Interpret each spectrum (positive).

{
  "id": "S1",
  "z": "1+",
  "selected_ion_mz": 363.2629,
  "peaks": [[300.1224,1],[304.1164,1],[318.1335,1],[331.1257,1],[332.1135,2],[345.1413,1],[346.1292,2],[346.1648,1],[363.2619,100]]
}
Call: Not annotated. Observed at 3.6 min.

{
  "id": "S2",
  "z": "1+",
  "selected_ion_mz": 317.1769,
  "peaks": [[81.0692,3,"C6H9+"],[83.0849,2,"C6H11+"],[93.0692,2,"C7H9+"],[95.0848,3,"C7H11+"],[107.0848,2,"C8H11+"],[121.0640,3,"C8H9O+"],[121.1003,2,"C9H13+"],[123.1160,5,"C9H15+"],[129.0725,1,"C7H13S+"],[131.0153,2,"C5H7O2S+"],[135.0796,2,"C9H11O+"],[137.1317,1,"C10H17+"],[149.1317,2,"C11H17+"],[153.0901,2,"C9H13O2+"],[163.0745,3,"C10H11O2+"],[163.1473,2,"C12H19+"],[173.1315,5,"C13H17+"],[181.0849,4,"C10H13O3+"],[229.0881,3,"C11H17O3S+ (C5H12O lost)"],[233.1523,2,"C15H21O2+ (CH8O2S lost)"],[247.0985,1,"C11H19O4S+ (C5H10 lost)"],[317.1765,100,"C16H29O4S+ (precursor)"]]
}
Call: Best ion formula, uncertain: C16H29O4S+. This ion alone may not settle the call. Estimated probability 0.74. Observed at 3.8 min.

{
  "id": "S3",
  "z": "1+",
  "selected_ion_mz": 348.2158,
  "peaks": [[121.1002,1,"C9H13+"],[123.0795,2,"C8H11O+"],[195.1368,3,"C12H19O2+"],[200.1423,1,"C14H18N+"],[272.1985,1,"C18H26NO+ (C2H4O3 lost)"],[302.2082,1],[304.1890,3,"C18H26NO3+ (C2H4O lost)"],[330.1348,1],[330.1732,1],[348.2155,100,"C20H30NO4+ (precursor)"]]
}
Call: The ion is C20H30NO4+. Estimated probability 0.98. Observed at 4.1 min.

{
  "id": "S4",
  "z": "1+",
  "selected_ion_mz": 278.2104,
  "peaks": [[58.0645,1,"C3H8N+"],[91.0535,7,"C7H7+"],[119.0846,1,"C9H11+"],[186.1478,12,"C10H20NO2+ (C7H8 lost)"],[204.1010,1],[218.0785,1],[218.1148,1],[219.1200,1],[232.0965,1],[232.1315,1],[246.0750,1],[246.1108,4],[246.1480,1],[250.1053,1],[260.0880,1],[260.1284,2],[260.1991,1,"C17H26NO+ (H2O lost)"],[278.2096,100,"C17H28NO2+ (precursor)"]]
}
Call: The ion is C17H28NO2+. Estimated probability 0.99. Observed at 4.6 min.
Possible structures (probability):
C[N+](C)(CCCCCCCC(=O)O)Cc1ccccc1 as [M]+ (in silico) (0.11)
10-(benzylamino)decanoic acid, O=C(O)CCCCCCCCCNCc1ccccc1 as [M+H]+ (0.05)
not listed (0.84)

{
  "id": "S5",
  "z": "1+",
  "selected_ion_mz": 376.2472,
  "peaks": [[82.0646,1,"C5H8N+"],[91.0533,1,"C7H7+"],[97.0640,1,"C6H9O+"],[136.1107,1,"C9H14N+"],[147.1155,1,"C11H15+"],[154.0848,2,"C8H12NO2+"],[219.1116,2],[220.1310,1,"C13H18NO2+"],[223.1678,4,"C14H23O2+"],[268.2251,1,"C16H30NO2+"],[284.2194,1,"C16H30NO3+ (C6H4O lost)"],[316.1173,1],[316.1543,1],[330.1682,1],[340.1526,1],[344.1112,1],[344.1496,1],[358.1263,1],[358.1638,2],[358.1982,4],[358.2351,3,"C22H32NO3+ (H2O lost)"],[376.2453,100,"C22H34NO4+ (precursor)"]]
}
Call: The ion is C22H34NO4+. Estimated probability 0.95. Observed at 4.8 min.
Possible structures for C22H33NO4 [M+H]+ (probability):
Neotuberostemonine, CCC1C2CCCCN3C(C4CC(C)C(=O)O4)CC(C4C(C)C(=O)OC14)C23 (0.10)
not listed (0.90)

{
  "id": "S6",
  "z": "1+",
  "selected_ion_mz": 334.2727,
  "peaks": [[71.0486,1,"C4H7O+"],[81.0691,1,"C6H9+"],[85.0641,1,"C5H9O+"],[91.0535,3,"C7H7+"],[95.0847,1],[97.0638,2,"C6H9O+"],[111.0795,2,"C7H11O+"],[121.1003,1,"C9H13+"],[136.1112,2,"C9H14N+"],[163.1471,3,"C12H19+"],[181.1576,20,"C12H21O+"],[197.1535,1],[199.1681,12,"C12H23O2+"],[226.2151,8,"C14H28NO+"],[242.2100,3,"C14H28NO2+ (C7H8 lost)"],[248.1994,1],[302.1228,1],[316.1540,1],[334.2717,100,"C21H36NO2+ (precursor)"]]
}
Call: The ion is C21H36NO2+. Class: Benzene and substituted derivatives. Estimated probability 0.99. Observed at 5.4 min.

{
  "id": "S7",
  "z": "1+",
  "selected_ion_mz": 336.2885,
  "peaks": [[71.0485,4,"C4H7O+"],[81.0691,2,"C6H9+"],[83.0848,2,"C6H11+"],[91.0534,2,"C7H7+"],[95.0847,4,"C7H11+"],[109.1004,5,"C8H13+"],[123.1162,3,"C9H15+"],[136.1112,12,"C9H14N+"],[165.1626,2,"C12H21+"],[181.1585,1],[183.1733,9,"C12H23O+"],[226.2167,1],[228.2315,2,"C14H30NO+"],[276.1235,3],[290.1414,1],[304.1183,3],[304.1543,2],[304.2247,4],[318.1363,2],[318.1705,3],[318.2071,1],[336.2870,100,"C21H38NO2+ (precursor)"]]
}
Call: The ion is C21H38NO2+. Estimated probability 0.98. Observed at 5.5 min.

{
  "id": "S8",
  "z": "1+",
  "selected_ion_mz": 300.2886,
  "peaks": [[81.0693,1],[85.0641,1,"C5H9O+"],[99.0432,1],[107.0847,1,"C8H11+"],[113.0955,1],[125.0953,7,"C8H13O+"],[143.1058,21,"C8H15O2+"],[144.1091,2],[158.1894,4,"C10H24N+"],[273.1235,1],[300.2880,100,"C18H38NO2+ (precursor)"]]
}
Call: The ion is C18H38NO2+. Estimated probability 0.99. Observed at 5.5 min.

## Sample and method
Source given for the study: environmental samples
Instrument: LTQ Orbitrap Elite
Material: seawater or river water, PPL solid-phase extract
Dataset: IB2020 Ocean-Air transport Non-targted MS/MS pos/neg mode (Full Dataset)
